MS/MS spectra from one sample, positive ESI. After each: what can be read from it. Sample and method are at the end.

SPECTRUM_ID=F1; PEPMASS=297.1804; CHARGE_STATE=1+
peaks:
1. 69.045=175 = C3H5N2+
2. 172.133=101
3. 191.154=481 = C12H19N2+
4. 219.150=319 = C13H19N2O+
5. 233.165=132 = C14H21N2O+
6. 237.160=1190 = C13H21N2O2+
7. 251.175=274 = C14H23N2O2+
8. 261.160=1805 = C15H21N2O2+
9. 262.165=134
10. 265.154=136 = C14H21N2O3+
11. 279.170=3271 = C15H23N2O3+
12. 280.173=279
13. 297.180=9999 = C15H25N2O4+ precursor
Assignment: Composition C15H25N2O4+; not identified further. Confidence 0.99. RT 116 s.

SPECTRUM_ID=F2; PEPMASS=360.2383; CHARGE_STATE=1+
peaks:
1. 60.045=9999 = C2H6NO+
2. 82.065=2644 = C5H8N+
3. 86.097=2106 = C5H12N+
4. 97.065=2197 = C6H9O+
5. 115.075=4792 = C6H11O2+
6. 138.091=2246 = C8H12NO+
7. 156.102=7665 = C8H14NO2+
8. 184.133=1911 = C10H18NO2+
9. 196.133=4057 = C11H18NO2+
10. 211.133=3652 = C12H19O3+
11. 214.144=1902 = C11H20NO3+
12. 289.179=2430 = C18H25O3+
13. 342.228=9613 = C18H32NO5+
14. 360.238=6674 = C18H34NO6+ precursor
Assignment: Ion C18H34NO6+, likely [M+H]+ of C18H33NO6; structure open. Confidence 0.92. RT 131 s.

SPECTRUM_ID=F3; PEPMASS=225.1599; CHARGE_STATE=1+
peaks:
1. 81.034=145
2. 84.045=154
3. 138.055=264 = C7H8NO2+
4. 161.096=148
5. 165.139=1236 = C10H17N2+
6. 166.050=1243
7. 179.154=388 = C11H19N2+
8. 180.066=518
9. 189.091=149
10. 207.149=3886 = C12H19N2O+
11. 208.060=230
12. 208.133=260 = C12H18NO2+
13. 208.153=230
14. 225.160=9999 = C12H21N2O2+ precursor
Assignment: Composition C12H21N2O2+; not identified further. Confidence 0.90. RT 115 s.

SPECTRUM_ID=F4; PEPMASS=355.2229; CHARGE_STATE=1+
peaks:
1. 86.095=650 = C5H12N+
2. 139.050=2038 = C6H7N2O2+
3. 215.059=1288
4. 291.206=507 = C17H27N2O2+
5. 301.191=903 = C18H25N2O2+
6. 305.185=575 = C17H25N2O3+
7. 309.217=1022 = C17H29N2O3+
8. 319.201=3020 = C18H27N2O3+
9. 323.159=1003
10. 323.197=1261 = C17H27N2O4+
11. 337.176=712
12. 337.212=9999 = C18H29N2O4+
13. 338.217=991
14. 355.224=9481 = C18H31N2O5+ precursor
Assignment: Composition C18H31N2O5+; not identified further. Confidence 0.94. RT 124 s.

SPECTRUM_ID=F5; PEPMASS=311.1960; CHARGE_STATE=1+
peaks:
1. 124.112=221 = C8H14N+
2. 138.128=221 = C9H16N+
3. 139.050=436 = C6H7N2O2+
4. 193.134=225 = C11H17N2O+
5. 211.145=122 = C11H19N2O2+
6. 247.181=262 = C15H23N2O+
7. 252.159=192 = C14H22NO3+
8. 261.160=358 = C15H21N2O2+
9. 265.191=266 = C15H25N2O2+
10. 275.175=1151 = C16H23N2O2+
11. 279.170=367 = C15H23N2O3+
12. 293.186=2668 = C16H25N2O3+
13. 294.189=244
14. 311.196=9999 = C16H27N2O4+ precursor
Assignment: Ion C16H27N2O4+, likely [M+H]+ of C16H26N2O4; structure open. Confidence 0.72. RT 128 s.

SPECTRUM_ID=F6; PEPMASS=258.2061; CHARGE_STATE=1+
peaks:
1. 57.070=316 = C4H9+
2. 67.055=236 = C5H7+
3. 74.097=179 = C4H12N+
4. 81.070=208 = C6H9+
5. 86.097=179 = C5H12N+
6. 88.112=216 = C5H14N+
7. 109.101=411 = C8H13+
8. 138.128=183 = C9H16N+
9. 166.123=724
10. 170.118=240 = C9H16NO2+
11. 184.133=1210 = C10H18NO2+
12. 240.196=2900 = C14H26NO2+
13. 241.200=182
14. 258.206=9999 = C14H28NO3+ precursor
Assignment: Ion C14H28NO3+, likely [M+H]+ of C14H27NO3; structure open. Confidence 0.96. RT 129 s.

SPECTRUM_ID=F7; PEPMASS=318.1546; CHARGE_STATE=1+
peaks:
1. 84.045=9999 = C4H6NO+
2. 86.097=3049 = C5H12N+
3. 97.101=2142 = C7H13+
4. 102.055=5952 = C4H8NO2+
5. 125.096=2622 = C8H13O+
6. 130.050=8222 = C5H8NO3+
7. 148.060=4438 = C5H10NO4+
8. 170.118=1936 = C9H16NO2+
9. 172.133=1301 = C9H18NO2+
10. 188.071=1181 = C11H10NO2+
11. 189.113=2522 = C9H17O4+
12. 254.138=1306 = C13H20NO4+
13. 272.149=977 = C13H22NO5+
14. 300.144=943 = C14H22NO6+
Assignment: Ion C14H24NO7+, likely [M+H]+ of C14H23NO7; structure open. Likely class: Carboxylic acids and derivatives. Confidence 0.98. RT 121 s.
Chance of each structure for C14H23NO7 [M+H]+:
  O=C(O)CCCCCCCC(=O)NC(CCC(=O)O)C(=O)O (in silico) (22%)
  something else (78%)

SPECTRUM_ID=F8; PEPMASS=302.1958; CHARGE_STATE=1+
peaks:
1. 84.081=1759 = C5H10N+
2. 86.096=1581 = C5H12N+
3. 95.086=1135 = C7H11+
4. 109.101=1515 = C8H13+
5. 116.071=970 = C5H10NO2+
6. 130.086=8324 = C6H12NO2+
7. 140.071=1352 = C7H10NO2+
8. 142.050=2661 = C6H8NO3+
9. 154.123=4555 = C9H16NO+
10. 172.133=9999 = C9H18NO2+
11. 256.191=1222 = C14H26NO3+
12. 258.206=2191 = C14H28NO3+
13. 284.222=2403
14. 302.195=2318 = C15H28NO5+ precursor
Assignment: Ion C15H28NO5+, likely [M+H]+ of C15H27NO5; structure open. Confidence 0.92. RT 125 s.

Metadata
Source given for the study: environmental samples
MS platform: Q Exactive
Preparation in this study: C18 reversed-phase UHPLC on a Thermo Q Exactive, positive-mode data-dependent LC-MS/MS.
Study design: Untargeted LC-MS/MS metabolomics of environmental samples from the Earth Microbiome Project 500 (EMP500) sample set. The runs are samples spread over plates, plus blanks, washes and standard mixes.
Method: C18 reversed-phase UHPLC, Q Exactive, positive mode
Study: EMP 500 Metabolomics
